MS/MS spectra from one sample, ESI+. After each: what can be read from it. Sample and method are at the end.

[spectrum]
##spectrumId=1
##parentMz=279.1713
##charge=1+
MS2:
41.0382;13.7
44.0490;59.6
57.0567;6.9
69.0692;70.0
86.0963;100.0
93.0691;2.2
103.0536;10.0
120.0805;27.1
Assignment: H-Ile-Phe, CCC(C)C(N)C(=O)NC(Cc1ccccc1)C(=O)O or a close isomer (C15H22N2O3, [M+H]+). Retention time: 2.8 min.
Possible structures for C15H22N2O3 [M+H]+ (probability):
H-Ile-Phe, CCC(C)C(N)C(=O)NC(Cc1ccccc1)C(=O)O (0.97)
other (0.03)
Peak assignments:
m/z 41.0382 C3H5+
m/z 44.0490 C2H6N+
m/z 69.0692 C5H9+
m/z 86.0963 C5H12N+
m/z 103.0536 C8H7+
m/z 120.0805 C8H10N+

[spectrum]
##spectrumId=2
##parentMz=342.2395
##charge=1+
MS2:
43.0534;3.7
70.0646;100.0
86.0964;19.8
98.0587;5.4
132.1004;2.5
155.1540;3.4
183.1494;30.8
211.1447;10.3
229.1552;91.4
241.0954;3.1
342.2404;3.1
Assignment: C17H31N3O4, seen as [M+H]+. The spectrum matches diprotin A, CCC(C)C(N)C(=O)N1CCCC1C(=O)NC(C(=O)O)C(C)CC (MSI level 2). Stereochemistry is not determined. Retention time: 2.9 min.
Peak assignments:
m/z 70.0646 C4H8N+
m/z 86.0964 C5H12N+
m/z 183.1494 C10H19N2O+
m/z 229.1552 C11H21N2O3+
m/z 342.2404 C17H32N3O4+ (precursor)

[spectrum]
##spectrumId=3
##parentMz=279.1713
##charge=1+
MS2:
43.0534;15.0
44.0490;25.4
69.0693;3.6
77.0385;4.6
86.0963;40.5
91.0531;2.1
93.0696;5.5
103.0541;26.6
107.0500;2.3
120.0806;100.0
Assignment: Tentative: H-Leu-Phe-OH (C15H22N2O3, [M+H]+), CC(C)CC(N)C(=O)NC(Cc1ccccc1)C(=O)O, or a close isomer. Retention time: 2.9 min.
Peak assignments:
m/z 43.0534 C3H7+
m/z 44.0490 C2H6N+
m/z 69.0693 C5H9+
m/z 86.0963 C5H12N+
m/z 103.0541 C8H7+
m/z 120.0806 C8H10N+

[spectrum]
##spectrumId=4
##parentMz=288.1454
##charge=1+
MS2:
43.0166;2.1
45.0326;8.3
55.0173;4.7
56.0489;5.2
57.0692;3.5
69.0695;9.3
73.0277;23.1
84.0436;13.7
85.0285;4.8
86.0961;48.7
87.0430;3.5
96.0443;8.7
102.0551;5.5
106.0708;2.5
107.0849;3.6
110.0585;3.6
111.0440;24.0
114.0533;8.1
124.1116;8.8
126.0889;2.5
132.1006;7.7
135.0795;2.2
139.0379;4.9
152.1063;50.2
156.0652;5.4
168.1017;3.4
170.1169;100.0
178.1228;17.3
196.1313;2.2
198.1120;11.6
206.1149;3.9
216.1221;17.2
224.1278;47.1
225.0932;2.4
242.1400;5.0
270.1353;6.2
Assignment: Ion C13H22NO6+, likely [M+H]+ of C13H21NO6; structure open. Likely class: Carboxylic acids and derivatives. Retention time: 2.9 min.
Peak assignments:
m/z 45.0326 C2H5O+
m/z 55.0173 C3H3O+
m/z 56.0489 C3H6N+
m/z 69.0695 C5H9+
m/z 73.0277 C3H5O2+
m/z 84.0436 C4H6NO+
m/z 85.0285 C4H5O2+
m/z 86.0961 C5H12N+
m/z 96.0443 C5H6NO+
m/z 102.0551 C4H8NO2+
m/z 111.0440 C6H7O2+
m/z 124.1116 C8H14N+
m/z 132.1006 C6H14NO2+
m/z 139.0379 C7H7O3+
m/z 152.1063 C9H14NO+
m/z 156.0652 C7H10NO3+
m/z 170.1169 C9H16NO2+
m/z 178.1228 C11H16NO+
m/z 198.1120 C10H16NO3+ (loss of C3H6O3)
m/z 216.1221 C10H18NO4+ (loss of C3H4O2)
m/z 224.1278 C12H18NO3+ (loss of CH2O2 + H2O)

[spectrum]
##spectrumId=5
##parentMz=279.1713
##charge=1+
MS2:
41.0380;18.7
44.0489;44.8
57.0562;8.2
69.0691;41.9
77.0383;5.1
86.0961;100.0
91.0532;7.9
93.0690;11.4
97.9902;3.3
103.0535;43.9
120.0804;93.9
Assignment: C15H22N2O3, [M+H]+: H-Leu-Phe-OH or an isomer (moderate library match). CC(C)CC(N)C(=O)NC(Cc1ccccc1)C(=O)O. Retention time: 2.8 min.
Peak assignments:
m/z 41.0380 C3H5+
m/z 44.0489 C2H6N+
m/z 69.0691 C5H9+
m/z 86.0961 C5H12N+
m/z 103.0535 C8H7+
m/z 120.0804 C8H10N+

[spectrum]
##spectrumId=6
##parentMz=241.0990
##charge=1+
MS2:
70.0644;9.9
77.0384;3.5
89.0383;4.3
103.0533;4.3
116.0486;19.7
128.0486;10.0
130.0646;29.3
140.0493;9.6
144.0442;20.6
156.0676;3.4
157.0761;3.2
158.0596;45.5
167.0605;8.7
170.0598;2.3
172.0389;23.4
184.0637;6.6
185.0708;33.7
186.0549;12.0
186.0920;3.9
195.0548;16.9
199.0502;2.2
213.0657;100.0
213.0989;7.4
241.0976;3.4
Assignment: Ion C14H13N2O2+, likely [M+H]+ of C14H12N2O2; structure open. Retention time: 2.8 min.
Peak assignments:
m/z 70.0644 C4H8N+
m/z 89.0383 C7H5+
m/z 103.0533 C8H7+
m/z 116.0486 C8H6N+
m/z 128.0486 C9H6N+
m/z 130.0646 C9H8N+
m/z 140.0493 C10H6N+
m/z 144.0442 C9H6NO+ (loss of C5H7NO)
m/z 158.0596 C10H8NO+ (loss of C4H5NO)
m/z 167.0605 C11H7N2+ (loss of C3H6O2)
m/z 172.0389 C10H6NO2+ (loss of C4H7N)
m/z 185.0708 C11H9N2O+ (loss of C3H4O)
m/z 186.0549 C11H8NO2+ (loss of C3H5N)
m/z 195.0548 C12H7N2O+ (loss of C2H6O)
m/z 213.0657 C12H9N2O2+ (loss of C2H4)
m/z 241.0976 C14H13N2O2+ (precursor)

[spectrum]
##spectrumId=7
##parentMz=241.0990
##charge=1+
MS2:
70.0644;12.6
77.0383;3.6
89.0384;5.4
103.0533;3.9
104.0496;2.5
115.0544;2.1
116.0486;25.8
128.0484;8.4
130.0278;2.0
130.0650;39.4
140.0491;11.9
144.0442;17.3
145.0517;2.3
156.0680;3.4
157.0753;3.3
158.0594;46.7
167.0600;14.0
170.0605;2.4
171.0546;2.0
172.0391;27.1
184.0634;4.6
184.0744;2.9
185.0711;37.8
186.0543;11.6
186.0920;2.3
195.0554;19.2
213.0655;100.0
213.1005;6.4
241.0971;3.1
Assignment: Ion C14H13N2O2+, likely [M+H]+ of C14H12N2O2; structure open. Retention time: 2.8 min.
Peak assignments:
m/z 70.0644 C4H8N+
m/z 89.0384 C7H5+
m/z 116.0486 C8H6N+
m/z 128.0484 C9H6N+
m/z 130.0650 C9H8N+
m/z 140.0491 C10H6N+
m/z 144.0442 C9H6NO+ (loss of C5H7NO)
m/z 158.0594 C10H8NO+ (loss of C4H5NO)
m/z 167.0600 C11H7N2+ (loss of C3H6O2)
m/z 172.0391 C10H6NO2+ (loss of C4H7N)
m/z 185.0711 C11H9N2O+ (loss of C3H4O)
m/z 186.0543 C11H8NO2+ (loss of C3H5N)
m/z 195.0554 C12H7N2O+ (loss of C2H6O)
m/z 213.0655 C12H9N2O2+ (loss of C2H4)
m/z 213.1005 C13H13N2O+ (loss of CO)
m/z 241.0971 C14H13N2O2+ (precursor)

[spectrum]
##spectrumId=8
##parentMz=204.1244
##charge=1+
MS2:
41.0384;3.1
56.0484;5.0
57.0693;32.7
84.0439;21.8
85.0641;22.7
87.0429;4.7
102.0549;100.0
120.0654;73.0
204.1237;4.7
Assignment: Ion formula C9H18NO4+; adduct and structure open. Retention time: 2.9 min.
Peak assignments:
m/z 56.0484 C3H6N+
m/z 57.0693 C4H9+
m/z 84.0439 C4H6NO+
m/z 85.0641 C5H9O+
m/z 87.0429 C4H7O2+
m/z 102.0549 C4H8NO2+
m/z 120.0654 C4H10NO3+ (loss of C5H8O)
m/z 204.1237 C9H18NO4+ (precursor)

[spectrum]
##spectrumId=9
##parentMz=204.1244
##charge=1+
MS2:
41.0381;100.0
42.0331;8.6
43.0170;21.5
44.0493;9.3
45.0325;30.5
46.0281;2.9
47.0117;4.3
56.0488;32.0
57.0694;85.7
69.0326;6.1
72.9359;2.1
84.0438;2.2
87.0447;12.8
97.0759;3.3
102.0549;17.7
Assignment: Ion formula C9H18NO4+; adduct and structure open. Retention time: 2.9 min.
Peak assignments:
m/z 41.0381 C3H5+
m/z 42.0331 C2H4N+
m/z 43.0170 C2H3O+
m/z 44.0493 C2H6N+
m/z 45.0325 C2H5O+
m/z 47.0117 CH3O2+
m/z 56.0488 C3H6N+
m/z 57.0694 C4H9+
m/z 69.0326 C4H5O+
m/z 87.0447 C4H7O2+
m/z 102.0549 C4H8NO2+

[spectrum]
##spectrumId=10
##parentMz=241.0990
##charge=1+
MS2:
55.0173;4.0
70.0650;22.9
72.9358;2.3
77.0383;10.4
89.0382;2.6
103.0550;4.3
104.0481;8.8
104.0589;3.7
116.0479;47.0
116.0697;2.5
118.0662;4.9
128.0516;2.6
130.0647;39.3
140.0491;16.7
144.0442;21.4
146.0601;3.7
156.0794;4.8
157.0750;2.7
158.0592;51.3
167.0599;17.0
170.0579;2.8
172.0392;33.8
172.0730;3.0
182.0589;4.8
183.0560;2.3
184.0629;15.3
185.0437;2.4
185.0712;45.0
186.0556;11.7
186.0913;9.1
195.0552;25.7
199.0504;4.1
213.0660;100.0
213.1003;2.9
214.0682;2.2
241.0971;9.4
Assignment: Ion C14H13N2O2+, likely [M+H]+ of C14H12N2O2; structure open. Retention time: 2.8 min.
Peak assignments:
m/z 70.0650 C4H8N+
m/z 77.0383 C6H5+
m/z 130.0647 C9H8N+
m/z 140.0491 C10H6N+
m/z 144.0442 C9H6NO+ (loss of C5H7NO)
m/z 156.0794 C11H10N+ (loss of C3H3NO2)
m/z 158.0592 C10H8NO+ (loss of C4H5NO)
m/z 167.0599 C11H7N2+ (loss of C3H6O2)
m/z 172.0392 C10H6NO2+ (loss of C4H7N)
m/z 182.0589 C12H8NO+ (loss of C2H5NO)
m/z 184.0629 C11H8N2O+•
m/z 185.0712 C11H9N2O+ (loss of C3H4O)
m/z 186.0913 C12H12NO+ (loss of C2HNO)
m/z 195.0552 C12H7N2O+ (loss of C2H6O)
m/z 199.0504 C11H7N2O2+ (loss of C3H6)
m/z 213.0660 C12H9N2O2+ (loss of C2H4)
m/z 241.0971 C14H13N2O2+ (precursor)

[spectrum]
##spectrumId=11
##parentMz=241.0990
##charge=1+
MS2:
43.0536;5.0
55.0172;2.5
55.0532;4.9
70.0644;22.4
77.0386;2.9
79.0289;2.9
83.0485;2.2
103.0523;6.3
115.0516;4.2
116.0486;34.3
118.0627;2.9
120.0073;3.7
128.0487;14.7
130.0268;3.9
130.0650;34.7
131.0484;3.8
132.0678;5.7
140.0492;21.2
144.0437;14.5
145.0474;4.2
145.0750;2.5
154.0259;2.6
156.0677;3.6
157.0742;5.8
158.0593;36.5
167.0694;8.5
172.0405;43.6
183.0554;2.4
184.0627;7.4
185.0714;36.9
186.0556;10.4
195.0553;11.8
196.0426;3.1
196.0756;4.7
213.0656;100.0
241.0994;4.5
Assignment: Ion C14H13N2O2+, likely [M+H]+ of C14H12N2O2; structure open. Retention time: 2.9 min.
Peak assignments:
m/z 43.0536 C3H7+
m/z 55.0532 C4H7+
m/z 70.0644 C4H8N+
m/z 116.0486 C8H6N+
m/z 128.0487 C9H6N+
m/z 130.0650 C9H8N+
m/z 140.0492 C10H6N+
m/z 144.0437 C9H6NO+ (loss of C5H7NO)
m/z 158.0593 C10H8NO+ (loss of C4H5NO)
m/z 185.0714 C11H9N2O+ (loss of C3H4O)
m/z 195.0553 C12H7N2O+ (loss of C2H6O)
m/z 196.0756 C13H10NO+ (loss of CH3NO)
m/z 213.0656 C12H9N2O2+ (loss of C2H4)

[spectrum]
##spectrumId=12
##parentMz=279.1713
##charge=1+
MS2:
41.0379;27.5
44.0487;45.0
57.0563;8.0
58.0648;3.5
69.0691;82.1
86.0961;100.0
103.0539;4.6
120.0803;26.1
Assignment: H-Ile-Phe, CCC(C)C(N)C(=O)NC(Cc1ccccc1)C(=O)O or a close isomer (C15H22N2O3, [M+H]+). Retention time: 2.8 min.
Possible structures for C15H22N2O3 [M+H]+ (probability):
H-Ile-Phe, CCC(C)C(N)C(=O)NC(Cc1ccccc1)C(=O)O (0.97)
other (0.03)
Peak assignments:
m/z 41.0379 C3H5+
m/z 44.0487 C2H6N+
m/z 69.0691 C5H9+
m/z 86.0961 C5H12N+
m/z 103.0539 C8H7+
m/z 120.0803 C8H10N+

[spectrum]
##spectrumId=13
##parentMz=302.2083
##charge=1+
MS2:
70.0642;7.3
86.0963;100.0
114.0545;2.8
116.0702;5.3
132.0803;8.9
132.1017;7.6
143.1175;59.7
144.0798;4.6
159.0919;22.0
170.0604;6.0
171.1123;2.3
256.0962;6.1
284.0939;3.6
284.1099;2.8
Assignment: Ion C14H28N3O4+, likely [M+H]+ of C14H27N3O4; structure open. Retention time: 2.8 min.
Possible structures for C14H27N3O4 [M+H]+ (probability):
CC(C)CC(N)C(=O)NCC(=O)NC(CC(C)C)C(=O)O (0.13)
Leu-Gly-Ile, CCC(C)C(NC(=O)CNC(=O)C(N)CC(C)C)C(=O)O (0.08)
Ile-Gly-Leu, CCC(C)C(N)C(=O)NCC(=O)NC(CC(C)C)C(=O)O (0.07)
Ile-Gly-Ile, CCC(C)C(N)C(=O)NCC(=O)NC(C(=O)O)C(C)CC (0.05)
other (0.67)
Peak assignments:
m/z 70.0642 C4H8N+
m/z 86.0963 C5H12N+
m/z 116.0702 C5H10NO2+
m/z 132.0803 C9H10N+
m/z 132.1017 C6H14NO2+
m/z 143.1175 C7H15N2O+
m/z 144.0798 C10H10N+
m/z 159.0919 C10H11N2+

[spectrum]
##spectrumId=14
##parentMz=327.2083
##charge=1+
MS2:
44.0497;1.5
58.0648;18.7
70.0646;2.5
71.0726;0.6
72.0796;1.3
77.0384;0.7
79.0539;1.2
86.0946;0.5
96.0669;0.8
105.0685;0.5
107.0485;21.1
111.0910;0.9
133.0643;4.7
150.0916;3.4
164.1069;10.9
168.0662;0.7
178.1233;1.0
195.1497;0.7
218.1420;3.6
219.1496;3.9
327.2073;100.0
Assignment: Ion formula C20H27N2O2+; adduct and structure open. Retention time: 2.9 min.
Peak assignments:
m/z 44.0497 C2H6N+
m/z 58.0648 C3H8N+
m/z 70.0646 C4H8N+
m/z 72.0796 C4H10N+
m/z 79.0539 C6H7+
m/z 107.0485 C7H7O+
m/z 111.0910 C6H11N2+
m/z 133.0643 C9H9O+
m/z 150.0916 C9H12NO+
m/z 164.1069 C10H14NO+
m/z 218.1420 C13H18N2O+•
m/z 219.1496 C13H19N2O+
m/z 327.2073 C20H27N2O2+ (precursor)

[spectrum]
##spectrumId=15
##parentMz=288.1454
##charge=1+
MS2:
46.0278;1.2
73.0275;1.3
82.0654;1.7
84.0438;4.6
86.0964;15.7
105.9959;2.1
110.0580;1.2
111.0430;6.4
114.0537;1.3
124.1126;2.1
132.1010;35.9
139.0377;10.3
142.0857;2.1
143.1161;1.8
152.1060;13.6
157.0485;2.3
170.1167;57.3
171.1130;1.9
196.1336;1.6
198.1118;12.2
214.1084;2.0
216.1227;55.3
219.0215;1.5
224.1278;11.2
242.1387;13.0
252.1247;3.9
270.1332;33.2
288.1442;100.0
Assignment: Ion C13H22NO6+, likely [M+H]+ of C13H21NO6; structure open. Likely class: Carboxylic acids and derivatives. Retention time: 2.9 min.
Peak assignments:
m/z 84.0438 C4H6NO+
m/z 86.0964 C5H12N+
m/z 111.0430 C6H7O2+
m/z 132.1010 C6H14NO2+
m/z 139.0377 C7H7O3+
m/z 152.1060 C9H14NO+
m/z 157.0485 C7H9O4+
m/z 170.1167 C9H16NO2+
m/z 198.1118 C10H16NO3+ (loss of C3H6O3)
m/z 216.1227 C10H18NO4+ (loss of C3H4O2)
m/z 224.1278 C12H18NO3+ (loss of CH2O2 + H2O)
m/z 242.1387 C12H20NO4+ (loss of CH2O2)
m/z 270.1332 C13H20NO5+ (loss of H2O)
m/z 288.1442 C13H22NO6+ (precursor)

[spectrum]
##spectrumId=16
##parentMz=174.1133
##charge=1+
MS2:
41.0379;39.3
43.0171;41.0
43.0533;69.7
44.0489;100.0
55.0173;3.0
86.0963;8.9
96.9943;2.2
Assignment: Neutral formula C8H15NO3 ([M+H]+); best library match N-acetyl-l-leucine, SMILES CC(O)=NC(CC(C)C)C(=O)O. Stereochemistry is not determined. Retention time: 2.9 min.
Peak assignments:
m/z 41.0379 C3H5+
m/z 43.0171 C2H3O+
m/z 43.0533 C3H7+
m/z 44.0489 C2H6N+
m/z 86.0963 C5H12N+ (loss of C3H4O3)

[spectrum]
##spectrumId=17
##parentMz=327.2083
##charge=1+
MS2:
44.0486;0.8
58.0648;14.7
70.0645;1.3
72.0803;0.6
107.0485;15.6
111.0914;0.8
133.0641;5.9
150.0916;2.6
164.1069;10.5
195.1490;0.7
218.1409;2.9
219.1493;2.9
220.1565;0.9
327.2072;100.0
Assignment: Ion formula C20H27N2O2+; adduct and structure open. Retention time: 2.9 min.
Peak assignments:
m/z 44.0486 C2H6N+
m/z 58.0648 C3H8N+
m/z 70.0645 C4H8N+
m/z 107.0485 C7H7O+
m/z 111.0914 C6H11N2+
m/z 133.0641 C9H9O+
m/z 150.0916 C9H12NO+
m/z 164.1069 C10H14NO+
m/z 195.1490 C11H19N2O+
m/z 218.1409 C13H18N2O+•
m/z 219.1493 C13H19N2O+
m/z 327.2072 C20H27N2O2+ (precursor)

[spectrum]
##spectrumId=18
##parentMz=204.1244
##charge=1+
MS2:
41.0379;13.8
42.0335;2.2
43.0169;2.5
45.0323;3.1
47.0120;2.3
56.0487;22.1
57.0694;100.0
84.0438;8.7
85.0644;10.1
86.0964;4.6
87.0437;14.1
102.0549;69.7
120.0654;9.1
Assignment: Ion formula C9H18NO4+; adduct and structure open. Retention time: 2.9 min.
Peak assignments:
m/z 41.0379 C3H5+
m/z 56.0487 C3H6N+
m/z 57.0694 C4H9+
m/z 84.0438 C4H6NO+
m/z 85.0644 C5H9O+
m/z 86.0964 C5H12N+
m/z 87.0437 C4H7O2+
m/z 102.0549 C4H8NO2+
m/z 120.0654 C4H10NO3+ (loss of C5H8O)

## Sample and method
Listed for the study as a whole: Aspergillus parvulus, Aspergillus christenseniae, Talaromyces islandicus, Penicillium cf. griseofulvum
Acquired on: 6545 Q-TOF LC/MS
Title: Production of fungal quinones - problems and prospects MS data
